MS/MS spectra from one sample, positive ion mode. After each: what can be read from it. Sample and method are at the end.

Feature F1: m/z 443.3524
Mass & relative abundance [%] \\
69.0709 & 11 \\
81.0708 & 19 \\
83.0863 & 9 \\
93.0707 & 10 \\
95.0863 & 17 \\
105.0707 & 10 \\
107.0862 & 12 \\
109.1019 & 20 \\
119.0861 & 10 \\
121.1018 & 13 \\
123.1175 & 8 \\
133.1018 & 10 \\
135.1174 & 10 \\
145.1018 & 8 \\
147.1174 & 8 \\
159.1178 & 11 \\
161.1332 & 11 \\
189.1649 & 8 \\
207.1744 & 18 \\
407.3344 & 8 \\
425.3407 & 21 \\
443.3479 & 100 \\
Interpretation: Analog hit: Panaxatriol | CC1(C)CCCC(C)(C2CCC3(C)C2C(O)CC2C4(C)CCC(O)C(C)(C)C4C(O)CC23C)O1 | [M+H-H2O]+ | delta -16.0313 | -CH4. 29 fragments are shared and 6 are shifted. Ion formula C29H47O3+. Treat the relationship as a lead only. Observed at 342 s.
Peak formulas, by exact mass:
  69.0709 C5H9+
  81.0708 C6H9+
  83.0863 C6H11+
  93.0707 C7H9+
  95.0863 C7H11+
  105.0707 C8H9+
  107.0862 C8H11+
  109.1019 C8H13+
  119.0861 C9H11+
  123.1175 C9H15+
  159.1178 C12H15+
  161.1332 C12H17+
  189.1649 C14H21+
  207.1744 C14H23O+
  407.3344 C29H43O+
  425.3407 C29H45O2+

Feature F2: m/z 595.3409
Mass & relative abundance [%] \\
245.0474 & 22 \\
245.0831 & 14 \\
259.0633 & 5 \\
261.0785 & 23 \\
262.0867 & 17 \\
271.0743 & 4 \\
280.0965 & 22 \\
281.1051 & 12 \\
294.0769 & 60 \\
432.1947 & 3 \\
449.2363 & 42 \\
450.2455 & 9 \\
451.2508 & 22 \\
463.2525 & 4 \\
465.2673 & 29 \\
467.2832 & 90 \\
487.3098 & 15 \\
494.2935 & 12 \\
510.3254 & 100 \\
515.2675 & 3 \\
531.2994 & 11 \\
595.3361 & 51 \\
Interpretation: No annotation. Observed at 343 s.

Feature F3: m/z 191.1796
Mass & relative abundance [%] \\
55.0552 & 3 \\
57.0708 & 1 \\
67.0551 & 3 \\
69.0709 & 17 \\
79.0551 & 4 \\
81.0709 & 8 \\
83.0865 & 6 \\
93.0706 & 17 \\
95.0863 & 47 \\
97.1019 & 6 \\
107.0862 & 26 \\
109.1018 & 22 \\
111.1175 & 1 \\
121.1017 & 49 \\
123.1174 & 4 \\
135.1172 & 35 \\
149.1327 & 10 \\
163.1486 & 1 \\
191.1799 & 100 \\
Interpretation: The ion is C14H23+. Estimated probability 1.00. Observed at 343 s.
Peak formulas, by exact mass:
  55.0552 C4H7+
  67.0551 C5H7+
  69.0709 C5H9+
  79.0551 C6H7+
  81.0709 C6H9+
  83.0865 C6H11+
  93.0706 C7H9+
  95.0863 C7H11+
  97.1019 C7H13+
  107.0862 C8H11+
  109.1018 C8H13+
  123.1174 C9H15+
  149.1327 C11H17+
  191.1799 C14H23+ precursor

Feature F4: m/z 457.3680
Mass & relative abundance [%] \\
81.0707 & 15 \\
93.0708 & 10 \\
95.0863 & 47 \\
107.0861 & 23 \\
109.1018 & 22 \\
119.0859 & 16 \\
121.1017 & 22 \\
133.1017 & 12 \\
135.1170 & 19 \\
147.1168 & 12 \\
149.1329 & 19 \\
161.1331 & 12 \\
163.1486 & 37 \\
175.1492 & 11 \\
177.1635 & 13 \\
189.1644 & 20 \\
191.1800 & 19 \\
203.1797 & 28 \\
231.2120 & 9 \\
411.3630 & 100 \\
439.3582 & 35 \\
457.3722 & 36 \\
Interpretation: Likely formula C30H48O3 ([M+H]+, ion C30H49O3+). Likely class: Prenol lipids. Estimated probability 0.97. Observed at 344 s.
Peak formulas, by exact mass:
  81.0707 C6H9+
  93.0708 C7H9+
  95.0863 C7H11+
  107.0861 C8H11+
  109.1018 C8H13+
  119.0859 C9H11+
  149.1329 C11H17+
  161.1331 C12H17+
  163.1486 C12H19+
  175.1492 C13H19+
  177.1635 C13H21+
  189.1644 C14H21+
  191.1800 C14H23+
  203.1797 C15H23+
  231.2120 C17H27+
  411.3630 C29H47O+
  439.3582 C30H47O2+
  457.3722 C30H49O3+ precursor
Candidates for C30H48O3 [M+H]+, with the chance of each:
  Oleanolic acid, CC1(C)CCC2(C(=O)O)CCC3(C)C(=CCC4C5(C)CCC(O)C(C)(C)C5CCC43C)C2C1 0.30
  Ursolic acid, CC1CCC2(C(=O)O)CCC3(C)C(=CCC4C5(C)CCC(O)C(C)(C)C5CCC43C)C2C1C 0.15
  CC(C)=C1CCC2(C(=O)O)CCC3(C)C(CCC4C5(C)CCC(O)C(C)(C)C5CCC43C)C12 0.08
  28-oxoallobetulin, CC1(C)CCC23CCC4(C)C(CCC5C6(C)CCC(O)C(C)(C)C6CCC54C)C2C1OC3=O 0.04
  Maprounic acid, CC1(C)CCC2(C(=O)O)CC=C3C(C)(CCC4C3(C)CCC3C(C)(C)C(O)CCC43C)C2C1 0.03
  other 0.40

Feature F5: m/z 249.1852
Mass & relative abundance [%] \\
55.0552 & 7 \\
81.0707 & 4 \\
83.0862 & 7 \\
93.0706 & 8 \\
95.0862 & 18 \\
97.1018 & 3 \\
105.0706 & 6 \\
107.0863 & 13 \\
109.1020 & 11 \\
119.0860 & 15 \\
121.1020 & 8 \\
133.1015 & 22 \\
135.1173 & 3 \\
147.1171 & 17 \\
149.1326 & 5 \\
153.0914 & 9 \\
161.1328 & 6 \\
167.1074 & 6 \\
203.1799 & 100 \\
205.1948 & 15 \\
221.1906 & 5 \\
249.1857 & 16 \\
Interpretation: The ion is C16H25O2+. Estimated probability 1.00. Observed at 344 s.
Peak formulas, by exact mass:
  55.0552 C4H7+
  83.0862 C6H11+
  93.0706 C7H9+
  95.0862 C7H11+
  105.0706 C8H9+
  107.0863 C8H11+
  109.1020 C8H13+
  119.0860 C9H11+
  149.1326 C11H17+
  153.0914 C9H13O2+
  161.1328 C12H17+
  167.1074 C10H15O2+
  203.1799 C15H23+
  205.1948 C15H25+
  221.1906 C15H25O+
  249.1857 C16H25O2+ precursor

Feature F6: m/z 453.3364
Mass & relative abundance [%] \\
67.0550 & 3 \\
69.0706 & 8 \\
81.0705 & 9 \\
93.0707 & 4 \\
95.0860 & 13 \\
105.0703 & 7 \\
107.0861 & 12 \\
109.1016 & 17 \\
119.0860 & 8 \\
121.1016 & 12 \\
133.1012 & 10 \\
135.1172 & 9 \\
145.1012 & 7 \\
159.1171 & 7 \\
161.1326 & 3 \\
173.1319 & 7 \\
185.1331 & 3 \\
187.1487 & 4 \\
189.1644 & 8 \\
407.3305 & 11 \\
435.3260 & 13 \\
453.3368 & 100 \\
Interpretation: The ion is C30H45O3+. Likely class: Prenol lipids. Estimated probability 1.00. Observed at 345 s.
Peak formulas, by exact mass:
  67.0550 C5H7+
  69.0706 C5H9+
  81.0705 C6H9+
  93.0707 C7H9+
  95.0860 C7H11+
  105.0703 C8H9+
  107.0861 C8H11+
  109.1016 C8H13+
  119.0860 C9H11+
  159.1171 C12H15+
  161.1326 C12H17+
  173.1319 C13H17+
  185.1331 C14H17+
  187.1487 C14H19+
  189.1644 C14H21+
  407.3305 C29H43O+
  435.3260 C30H43O2+
  453.3368 C30H45O3+ precursor

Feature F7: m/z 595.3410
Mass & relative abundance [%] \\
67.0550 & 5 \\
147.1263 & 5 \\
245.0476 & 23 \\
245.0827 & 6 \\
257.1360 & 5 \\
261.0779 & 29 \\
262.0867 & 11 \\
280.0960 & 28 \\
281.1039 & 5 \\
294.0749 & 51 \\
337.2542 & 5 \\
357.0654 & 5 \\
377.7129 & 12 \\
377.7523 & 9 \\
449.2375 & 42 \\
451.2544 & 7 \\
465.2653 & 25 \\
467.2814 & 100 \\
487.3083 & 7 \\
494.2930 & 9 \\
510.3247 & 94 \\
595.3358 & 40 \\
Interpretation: No annotation. Observed at 346 s.

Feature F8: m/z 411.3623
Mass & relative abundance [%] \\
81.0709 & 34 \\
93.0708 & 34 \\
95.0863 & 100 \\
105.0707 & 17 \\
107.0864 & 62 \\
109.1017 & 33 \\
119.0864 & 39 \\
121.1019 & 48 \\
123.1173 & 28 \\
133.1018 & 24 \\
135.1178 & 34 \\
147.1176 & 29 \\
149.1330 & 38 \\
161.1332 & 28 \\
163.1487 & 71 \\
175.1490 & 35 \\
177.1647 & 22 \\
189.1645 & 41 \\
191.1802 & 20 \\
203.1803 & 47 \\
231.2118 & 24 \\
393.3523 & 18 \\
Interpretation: The ion is C29H47O+. Estimated probability 1.00. Observed at 346 s.
Peak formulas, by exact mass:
  81.0709 C6H9+
  93.0708 C7H9+
  95.0863 C7H11+
  105.0707 C8H9+
  107.0864 C8H11+
  109.1017 C8H13+
  119.0864 C9H11+
  123.1173 C9H15+
  149.1330 C11H17+
  161.1332 C12H17+
  163.1487 C12H19+
  175.1490 C13H19+
  177.1647 C13H21+
  189.1645 C14H21+
  191.1802 C14H23+
  203.1803 C15H23+
  231.2118 C17H27+
  393.3523 C29H45+

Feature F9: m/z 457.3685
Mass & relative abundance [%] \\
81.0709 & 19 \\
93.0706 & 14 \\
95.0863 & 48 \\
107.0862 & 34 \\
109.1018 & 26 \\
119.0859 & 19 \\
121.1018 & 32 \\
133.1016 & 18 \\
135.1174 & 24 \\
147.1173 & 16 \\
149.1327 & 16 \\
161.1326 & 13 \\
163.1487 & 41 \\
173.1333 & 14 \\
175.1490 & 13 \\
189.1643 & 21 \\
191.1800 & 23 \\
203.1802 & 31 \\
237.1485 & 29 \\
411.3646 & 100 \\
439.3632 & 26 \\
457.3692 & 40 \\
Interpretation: Likely formula C30H48O3 ([M+H]+, ion C30H49O3+). Likely class: Prenol lipids. Estimated probability 0.96. Observed at 346 s.
Peak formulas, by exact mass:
  81.0709 C6H9+
  93.0706 C7H9+
  95.0863 C7H11+
  107.0862 C8H11+
  109.1018 C8H13+
  119.0859 C9H11+
  149.1327 C11H17+
  161.1326 C12H17+
  163.1487 C12H19+
  173.1333 C13H17+
  175.1490 C13H19+
  189.1643 C14H21+
  191.1800 C14H23+
  203.1802 C15H23+
  237.1485 C14H21O3+
  411.3646 C29H47O+
  457.3692 C30H49O3+ precursor
Candidates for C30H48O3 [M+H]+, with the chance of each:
  Oleanolic acid, CC1(C)CCC2(C(=O)O)CCC3(C)C(=CCC4C5(C)CCC(O)C(C)(C)C5CCC43C)C2C1 0.30
  Ursolic acid, CC1CCC2(C(=O)O)CCC3(C)C(=CCC4C5(C)CCC(O)C(C)(C)C5CCC43C)C2C1C 0.15
  CC(C)=C1CCC2(C(=O)O)CCC3(C)C(CCC4C5(C)CCC(O)C(C)(C)C5CCC43C)C12 0.08
  28-oxoallobetulin, CC1(C)CCC23CCC4(C)C(CCC5C6(C)CCC(O)C(C)(C)C6CCC54C)C2C1OC3=O 0.04
  Maprounic acid, CC1(C)CCC2(C(=O)O)CC=C3C(C)(CCC4C3(C)CCC3C(C)(C)C(O)CCC43C)C2C1 0.03
  other 0.40

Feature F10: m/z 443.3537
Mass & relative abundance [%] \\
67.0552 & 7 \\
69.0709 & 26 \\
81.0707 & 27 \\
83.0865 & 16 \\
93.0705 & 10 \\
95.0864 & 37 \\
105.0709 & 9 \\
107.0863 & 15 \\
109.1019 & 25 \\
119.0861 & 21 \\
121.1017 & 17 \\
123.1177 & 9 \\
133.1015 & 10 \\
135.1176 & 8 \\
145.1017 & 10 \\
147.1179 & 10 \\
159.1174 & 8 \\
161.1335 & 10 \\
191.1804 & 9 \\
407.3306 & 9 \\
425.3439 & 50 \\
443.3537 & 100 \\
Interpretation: Likely formula C29H46O3 ([M+H]+, ion C29H47O3+). Estimated probability 0.78. Observed at 347 s.
Peak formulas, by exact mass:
  67.0552 C5H7+
  69.0709 C5H9+
  81.0707 C6H9+
  83.0865 C6H11+
  93.0705 C7H9+
  95.0864 C7H11+
  105.0709 C8H9+
  107.0863 C8H11+
  109.1019 C8H13+
  119.0861 C9H11+
  123.1177 C9H15+
  159.1174 C12H15+
  161.1335 C12H17+
  191.1804 C14H23+
  407.3306 C29H43O+
  425.3439 C29H45O2+
  443.3537 C29H47O3+ precursor

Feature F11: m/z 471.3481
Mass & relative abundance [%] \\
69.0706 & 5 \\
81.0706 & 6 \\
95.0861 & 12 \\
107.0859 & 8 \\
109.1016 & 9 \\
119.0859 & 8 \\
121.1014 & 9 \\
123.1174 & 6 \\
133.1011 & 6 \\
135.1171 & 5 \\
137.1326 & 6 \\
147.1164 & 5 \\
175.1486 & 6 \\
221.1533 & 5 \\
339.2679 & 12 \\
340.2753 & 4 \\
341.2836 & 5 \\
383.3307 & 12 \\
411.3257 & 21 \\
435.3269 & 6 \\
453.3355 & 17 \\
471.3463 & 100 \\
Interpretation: The ion is C30H47O4+. Estimated probability 0.99. Observed at 347 s.
Peak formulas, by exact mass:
  69.0706 C5H9+
  81.0706 C6H9+
  95.0861 C7H11+
  107.0859 C8H11+
  109.1016 C8H13+
  119.0859 C9H11+
  123.1174 C9H15+
  137.1326 C10H17+
  175.1486 C13H19+
  221.1533 C14H21O2+
  339.2679 C24H35O+
  340.2753 C24H36O+•
  341.2836 C24H37O+
  383.3307 C27H43O+
  411.3257 C28H43O2+
  435.3269 C30H43O2+
  453.3355 C30H45O3+
  471.3463 C30H47O4+ precursor

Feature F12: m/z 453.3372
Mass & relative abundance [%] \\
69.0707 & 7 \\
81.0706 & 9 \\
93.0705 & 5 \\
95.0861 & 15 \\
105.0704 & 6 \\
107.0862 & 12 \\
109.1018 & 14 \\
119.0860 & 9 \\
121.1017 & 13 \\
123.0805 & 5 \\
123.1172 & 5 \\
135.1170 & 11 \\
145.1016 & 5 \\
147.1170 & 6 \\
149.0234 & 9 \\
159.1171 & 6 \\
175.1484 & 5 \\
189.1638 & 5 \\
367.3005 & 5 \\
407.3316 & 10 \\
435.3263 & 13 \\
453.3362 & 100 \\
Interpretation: The ion is C30H45O3+. Likely class: Prenol lipids. Estimated probability 1.00. Observed at 348 s.
Peak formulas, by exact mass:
  69.0707 C5H9+
  81.0706 C6H9+
  93.0705 C7H9+
  95.0861 C7H11+
  105.0704 C8H9+
  107.0862 C8H11+
  109.1018 C8H13+
  119.0860 C9H11+
  123.0805 C8H11O+
  123.1172 C9H15+
  149.0234 C8H5O3+
  159.1171 C12H15+
  175.1484 C13H19+
  189.1638 C14H21+
  367.3005 C26H39O+
  407.3316 C29H43O+
  435.3263 C30H43O2+
  453.3362 C30H45O3+ precursor

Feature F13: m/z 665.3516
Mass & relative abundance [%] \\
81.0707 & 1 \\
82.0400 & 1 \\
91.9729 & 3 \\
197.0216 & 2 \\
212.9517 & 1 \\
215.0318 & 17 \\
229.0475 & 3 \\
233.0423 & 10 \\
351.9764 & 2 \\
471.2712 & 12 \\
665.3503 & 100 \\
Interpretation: Unassigned. Observed at 348 s.

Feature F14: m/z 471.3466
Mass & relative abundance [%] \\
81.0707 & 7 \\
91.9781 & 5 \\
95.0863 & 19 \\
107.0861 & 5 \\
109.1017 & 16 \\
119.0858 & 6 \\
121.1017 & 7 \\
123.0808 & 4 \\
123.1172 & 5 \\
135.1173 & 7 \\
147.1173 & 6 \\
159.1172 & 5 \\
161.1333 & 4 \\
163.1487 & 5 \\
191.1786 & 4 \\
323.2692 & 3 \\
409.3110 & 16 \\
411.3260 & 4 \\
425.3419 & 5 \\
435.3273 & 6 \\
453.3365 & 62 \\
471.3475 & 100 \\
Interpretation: The ion is C30H47O4+. Estimated probability 1.00. Observed at 349 s.
Peak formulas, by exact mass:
  81.0707 C6H9+
  95.0863 C7H11+
  107.0861 C8H11+
  109.1017 C8H13+
  119.0858 C9H11+
  123.0808 C8H11O+
  123.1172 C9H15+
  159.1172 C12H15+
  161.1333 C12H17+
  163.1487 C12H19+
  409.3110 C28H41O2+
  411.3260 C28H43O2+
  425.3419 C29H45O2+
  435.3273 C30H43O2+
  453.3365 C30H45O3+
  471.3475 C30H47O4+ precursor

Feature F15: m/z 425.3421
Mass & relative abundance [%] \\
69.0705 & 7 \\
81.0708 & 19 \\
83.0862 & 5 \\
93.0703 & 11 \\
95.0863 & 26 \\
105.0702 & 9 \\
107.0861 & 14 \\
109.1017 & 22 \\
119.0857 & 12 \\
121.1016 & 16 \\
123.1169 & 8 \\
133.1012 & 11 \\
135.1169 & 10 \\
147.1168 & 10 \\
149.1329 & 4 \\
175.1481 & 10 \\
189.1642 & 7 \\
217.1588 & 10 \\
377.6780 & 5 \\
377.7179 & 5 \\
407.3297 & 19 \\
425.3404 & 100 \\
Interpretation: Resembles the [M+H]+ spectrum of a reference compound (CC(=CCCC(C)C1CCC2(C)C3=CCC4C(C)(C)C(=O)CCC4(C)C3CCC12C)C(=O)O, m/z 455.3520); the precursor differs by -CH2O. 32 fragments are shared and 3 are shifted. Formula C29H44O2, [M+H]+. The link is tentative. Co-elutes with F10, which gives this ion as a fragment: possibly formed in the source. Observed at 349 s.
Peak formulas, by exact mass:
  69.0705 C5H9+
  81.0708 C6H9+
  83.0862 C6H11+
  93.0703 C7H9+
  95.0863 C7H11+
  105.0702 C8H9+
  107.0861 C8H11+
  109.1017 C8H13+
  119.0857 C9H11+
  123.1169 C9H15+
  149.1329 C11H17+
  175.1481 C13H19+
  189.1642 C14H21+
  217.1588 C15H21O+
  407.3297 C29H43O+
  425.3404 C29H45O2+ precursor

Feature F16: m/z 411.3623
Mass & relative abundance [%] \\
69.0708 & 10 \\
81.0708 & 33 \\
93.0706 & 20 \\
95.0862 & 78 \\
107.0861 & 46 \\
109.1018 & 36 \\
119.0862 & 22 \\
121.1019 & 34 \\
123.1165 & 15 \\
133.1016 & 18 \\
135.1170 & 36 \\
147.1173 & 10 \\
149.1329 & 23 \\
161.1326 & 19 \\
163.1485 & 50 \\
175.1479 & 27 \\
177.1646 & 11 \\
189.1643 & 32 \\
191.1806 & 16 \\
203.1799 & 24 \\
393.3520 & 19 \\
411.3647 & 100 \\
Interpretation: The ion is C29H47O+. Likely class: Prenol lipids. Estimated probability 1.00. Observed at 350 s.
Peak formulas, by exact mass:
  69.0708 C5H9+
  81.0708 C6H9+
  93.0706 C7H9+
  95.0862 C7H11+
  107.0861 C8H11+
  109.1018 C8H13+
  119.0862 C9H11+
  123.1165 C9H15+
  149.1329 C11H17+
  161.1326 C12H17+
  163.1485 C12H19+
  175.1479 C13H19+
  177.1646 C13H21+
  189.1643 C14H21+
  191.1806 C14H23+
  203.1799 C15H23+
  393.3520 C29H45+
  411.3647 C29H47O+ precursor

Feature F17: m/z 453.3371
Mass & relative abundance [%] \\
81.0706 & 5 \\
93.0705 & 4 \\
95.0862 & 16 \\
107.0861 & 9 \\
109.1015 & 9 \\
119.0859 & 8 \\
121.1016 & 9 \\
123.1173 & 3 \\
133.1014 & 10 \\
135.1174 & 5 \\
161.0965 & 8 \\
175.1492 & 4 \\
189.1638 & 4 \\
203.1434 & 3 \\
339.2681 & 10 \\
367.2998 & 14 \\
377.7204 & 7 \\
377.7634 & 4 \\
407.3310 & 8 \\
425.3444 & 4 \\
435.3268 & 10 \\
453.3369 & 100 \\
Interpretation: The ion is C30H45O3+. Estimated probability 1.00. May be an in-source fragment of F11. Observed at 350 s.
Peak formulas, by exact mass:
  81.0706 C6H9+
  93.0705 C7H9+
  95.0862 C7H11+
  107.0861 C8H11+
  109.1015 C8H13+
  119.0859 C9H11+
  123.1173 C9H15+
  161.0965 C11H13O+
  175.1492 C13H19+
  189.1638 C14H21+
  203.1434 C14H19O+
  339.2681 C24H35O+
  367.2998 C26H39O+
  407.3310 C29H43O+
  425.3444 C29H45O2+
  435.3268 C30H43O2+
  453.3369 C30H45O3+ precursor

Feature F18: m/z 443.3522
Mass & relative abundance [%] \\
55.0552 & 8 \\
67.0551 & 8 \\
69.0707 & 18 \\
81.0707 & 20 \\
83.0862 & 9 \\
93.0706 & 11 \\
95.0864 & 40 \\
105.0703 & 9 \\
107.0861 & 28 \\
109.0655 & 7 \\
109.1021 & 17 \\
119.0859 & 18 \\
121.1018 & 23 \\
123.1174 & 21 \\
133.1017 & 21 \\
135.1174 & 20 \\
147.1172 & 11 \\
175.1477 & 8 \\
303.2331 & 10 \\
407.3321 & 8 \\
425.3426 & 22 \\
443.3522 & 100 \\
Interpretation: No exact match. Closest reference: Panaxatriol, CC1(C)CCCC(C)(C2CCC3(C)C2C(O)CC2C4(C)CCC(O)C(C)(C)C4C(O)CC23C)O1 ([M+H-H2O]+ 459.3833), shifted by -16.0313 (-CH4). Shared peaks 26, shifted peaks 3. Ion formula C29H47O3+. The link is tentative. Observed at 351 s.
Peak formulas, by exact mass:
  67.0551 C5H7+
  69.0707 C5H9+
  81.0707 C6H9+
  83.0862 C6H11+
  93.0706 C7H9+
  95.0864 C7H11+
  105.0703 C8H9+
  107.0861 C8H11+
  109.0655 C7H9O+
  109.1021 C8H13+
  119.0859 C9H11+
  123.1174 C9H15+
  175.1477 C13H19+
  407.3321 C29H43O+
  425.3426 C29H45O2+
  443.3522 C29H47O3+ precursor

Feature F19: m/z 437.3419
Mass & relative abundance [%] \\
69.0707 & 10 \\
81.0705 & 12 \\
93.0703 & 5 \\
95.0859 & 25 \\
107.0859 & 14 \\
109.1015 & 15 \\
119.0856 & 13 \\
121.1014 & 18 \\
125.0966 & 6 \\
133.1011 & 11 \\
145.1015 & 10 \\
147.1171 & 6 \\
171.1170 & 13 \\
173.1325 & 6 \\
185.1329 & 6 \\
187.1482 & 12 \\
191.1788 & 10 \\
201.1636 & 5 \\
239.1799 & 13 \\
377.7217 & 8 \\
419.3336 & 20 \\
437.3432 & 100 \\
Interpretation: The ion is C30H45O2+. Estimated probability 0.99. Observed at 352 s.
Peak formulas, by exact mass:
  69.0707 C5H9+
  81.0705 C6H9+
  93.0703 C7H9+
  95.0859 C7H11+
  107.0859 C8H11+
  109.1015 C8H13+
  119.0856 C9H11+
  125.0966 C8H13O+
  171.1170 C13H15+
  173.1325 C13H17+
  185.1329 C14H17+
  187.1482 C14H19+
  191.1788 C14H23+
  201.1636 C15H21+
  239.1799 C18H23+
  419.3336 C30H43O+
  437.3432 C30H45O2+ precursor

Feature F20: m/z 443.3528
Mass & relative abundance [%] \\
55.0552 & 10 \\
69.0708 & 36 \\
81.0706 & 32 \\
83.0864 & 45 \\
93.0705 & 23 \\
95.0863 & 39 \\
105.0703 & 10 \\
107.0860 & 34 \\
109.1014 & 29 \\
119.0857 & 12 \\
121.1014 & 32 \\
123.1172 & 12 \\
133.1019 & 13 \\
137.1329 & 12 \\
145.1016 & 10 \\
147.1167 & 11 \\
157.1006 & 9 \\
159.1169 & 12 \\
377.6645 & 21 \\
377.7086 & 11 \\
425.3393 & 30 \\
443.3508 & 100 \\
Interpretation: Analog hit: ergocalciferol | C=C1CCC(O)CC1=CC=C1CCCC2(C)C1CCC2C(C)C=CC(C)C(C)C | [M+H]+ | delta +46.0055 | +CH2O2. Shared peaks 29, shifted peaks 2. So [M+H]+ of C29H46O3. The formula is firmer than the structure. Observed at 354 s.
Peak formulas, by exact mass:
  55.0552 C4H7+
  69.0708 C5H9+
  81.0706 C6H9+
  83.0864 C6H11+
  93.0705 C7H9+
  95.0863 C7H11+
  105.0703 C8H9+
  107.0860 C8H11+
  109.1014 C8H13+
  119.0857 C9H11+
  123.1172 C9H15+
  157.1006 C12H13+
  159.1169 C12H15+
  443.3508 C29H47O3+ precursor

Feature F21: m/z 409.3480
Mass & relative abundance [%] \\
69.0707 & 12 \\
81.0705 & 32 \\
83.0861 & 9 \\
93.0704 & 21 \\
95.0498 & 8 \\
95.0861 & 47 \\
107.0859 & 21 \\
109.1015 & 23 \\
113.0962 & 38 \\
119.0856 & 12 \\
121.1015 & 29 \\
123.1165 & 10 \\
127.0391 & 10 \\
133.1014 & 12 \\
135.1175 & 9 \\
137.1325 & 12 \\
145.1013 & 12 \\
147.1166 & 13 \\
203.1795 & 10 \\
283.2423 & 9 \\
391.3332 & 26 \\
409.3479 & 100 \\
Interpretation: The ion is C29H45O+. Estimated probability 1.00. Observed at 356 s.
Peak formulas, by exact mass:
  69.0707 C5H9+
  81.0705 C6H9+
  83.0861 C6H11+
  93.0704 C7H9+
  95.0498 C6H7O+
  95.0861 C7H11+
  107.0859 C8H11+
  109.1015 C8H13+
  113.0962 C7H13O+
  119.0856 C9H11+
  123.1165 C9H15+
  137.1325 C10H17+
  203.1795 C15H23+
  283.2423 C21H31+
  409.3479 C29H45O+ precursor

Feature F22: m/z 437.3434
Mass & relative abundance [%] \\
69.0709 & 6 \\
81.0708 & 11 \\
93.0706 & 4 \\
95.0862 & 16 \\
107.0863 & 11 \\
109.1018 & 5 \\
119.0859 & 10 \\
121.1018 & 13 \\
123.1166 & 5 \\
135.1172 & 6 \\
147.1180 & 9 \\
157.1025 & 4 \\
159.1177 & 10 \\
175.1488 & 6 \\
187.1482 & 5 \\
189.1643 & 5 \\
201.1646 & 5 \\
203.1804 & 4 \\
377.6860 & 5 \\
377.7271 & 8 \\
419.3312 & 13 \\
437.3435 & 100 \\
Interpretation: Best ion formula, uncertain: C30H45O2+. Likely class: Prenol lipids. Estimated probability 0.88. Observed at 358 s.
Peak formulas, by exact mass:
  69.0709 C5H9+
  81.0708 C6H9+
  93.0706 C7H9+
  95.0862 C7H11+
  107.0863 C8H11+
  109.1018 C8H13+
  119.0859 C9H11+
  123.1166 C9H15+
  157.1025 C12H13+
  159.1177 C12H15+
  175.1488 C13H19+
  187.1482 C14H19+
  189.1643 C14H21+
  201.1646 C15H21+
  203.1804 C15H23+
  419.3312 C30H43O+
  437.3435 C30H45O2+ precursor

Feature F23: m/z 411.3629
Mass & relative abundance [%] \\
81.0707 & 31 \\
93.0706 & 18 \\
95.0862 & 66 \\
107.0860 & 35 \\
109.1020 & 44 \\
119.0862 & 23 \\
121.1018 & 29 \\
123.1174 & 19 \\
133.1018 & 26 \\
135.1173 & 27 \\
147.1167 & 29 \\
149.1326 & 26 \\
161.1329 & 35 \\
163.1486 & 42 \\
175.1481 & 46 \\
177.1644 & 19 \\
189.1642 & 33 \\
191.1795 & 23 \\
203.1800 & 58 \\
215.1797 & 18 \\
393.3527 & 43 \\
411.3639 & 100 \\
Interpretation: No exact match. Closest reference: Katonic acid methyl ester, COC(=O)C1(C)CCC2(C)CCC3(C)C(=CCC4C5(C)CCC(O)C(C)(C)C5CCC43C)C2C1 ([M+H-H2O]+ 453.3727), shifted by -42.0106 (-C2H2O). (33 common, 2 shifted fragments) Ion formula C29H47O+. The link is tentative. Observed at 358 s.
Peak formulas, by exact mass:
  81.0707 C6H9+
  93.0706 C7H9+
  95.0862 C7H11+
  107.0860 C8H11+
  109.1020 C8H13+
  119.0862 C9H11+
  123.1174 C9H15+
  149.1326 C11H17+
  161.1329 C12H17+
  163.1486 C12H19+
  175.1481 C13H19+
  177.1644 C13H21+
  189.1642 C14H21+
  191.1795 C14H23+
  203.1800 C15H23+
  215.1797 C16H23+
  393.3527 C29H45+
  411.3639 C29H47O+ precursor

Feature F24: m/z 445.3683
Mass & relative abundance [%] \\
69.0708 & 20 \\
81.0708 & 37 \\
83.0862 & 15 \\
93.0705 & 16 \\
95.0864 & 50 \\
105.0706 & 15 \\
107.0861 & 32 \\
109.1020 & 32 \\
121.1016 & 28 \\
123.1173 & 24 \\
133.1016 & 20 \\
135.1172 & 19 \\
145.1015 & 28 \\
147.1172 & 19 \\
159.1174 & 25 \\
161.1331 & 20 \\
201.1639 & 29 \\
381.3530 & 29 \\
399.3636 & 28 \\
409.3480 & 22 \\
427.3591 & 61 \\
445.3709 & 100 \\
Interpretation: Level 3: related to the [M+H]+ ion of Panaxadiol, CC1(C)CCCC(C)(C2CCC3(C)C2C(O)CC2C4(C)CCC(O)C(C)(C)C4CCC23C)O1, with -CH4 (-16.0313 Da). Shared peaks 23, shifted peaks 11. That gives C29H48O3 ([M+H]+). Treat the relationship as a lead only. Observed at 359 s.
Peak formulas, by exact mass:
  69.0708 C5H9+
  81.0708 C6H9+
  83.0862 C6H11+
  93.0705 C7H9+
  95.0864 C7H11+
  105.0706 C8H9+
  107.0861 C8H11+
  109.1020 C8H13+
  123.1173 C9H15+
  159.1174 C12H15+
  161.1331 C12H17+
  201.1639 C15H21+
  409.3480 C29H45O+
  427.3591 C29H47O2+
  445.3709 C29H49O3+ precursor

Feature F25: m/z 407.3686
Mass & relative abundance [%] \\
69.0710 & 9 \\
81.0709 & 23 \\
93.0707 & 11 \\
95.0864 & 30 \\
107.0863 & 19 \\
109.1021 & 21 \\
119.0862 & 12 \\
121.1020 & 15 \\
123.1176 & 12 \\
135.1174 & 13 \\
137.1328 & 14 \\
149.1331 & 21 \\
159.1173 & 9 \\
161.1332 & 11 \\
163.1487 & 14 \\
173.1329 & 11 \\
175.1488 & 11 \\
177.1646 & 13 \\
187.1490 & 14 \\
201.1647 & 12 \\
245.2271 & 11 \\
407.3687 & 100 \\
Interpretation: The ion is C30H47+. Estimated probability 0.97. Observed at 360 s.
Peak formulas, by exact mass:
  69.0710 C5H9+
  81.0709 C6H9+
  93.0707 C7H9+
  95.0864 C7H11+
  107.0863 C8H11+
  109.1021 C8H13+
  119.0862 C9H11+
  123.1176 C9H15+
  137.1328 C10H17+
  149.1331 C11H17+
  159.1173 C12H15+
  161.1332 C12H17+
  163.1487 C12H19+
  173.1329 C13H17+
  175.1488 C13H19+
  177.1646 C13H21+
  187.1490 C14H19+
  201.1647 C15H21+
  245.2271 C18H29+
  407.3687 C30H47+ precursor

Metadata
Organism or sample type: Cerbera manghas
Instrument: Q Exactive
Material: leaves
Method: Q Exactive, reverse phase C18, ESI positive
Extract: ethyl acetate (100%)
Study: sdiv ecometabolomics toydataset
Tags: ecometabolomics
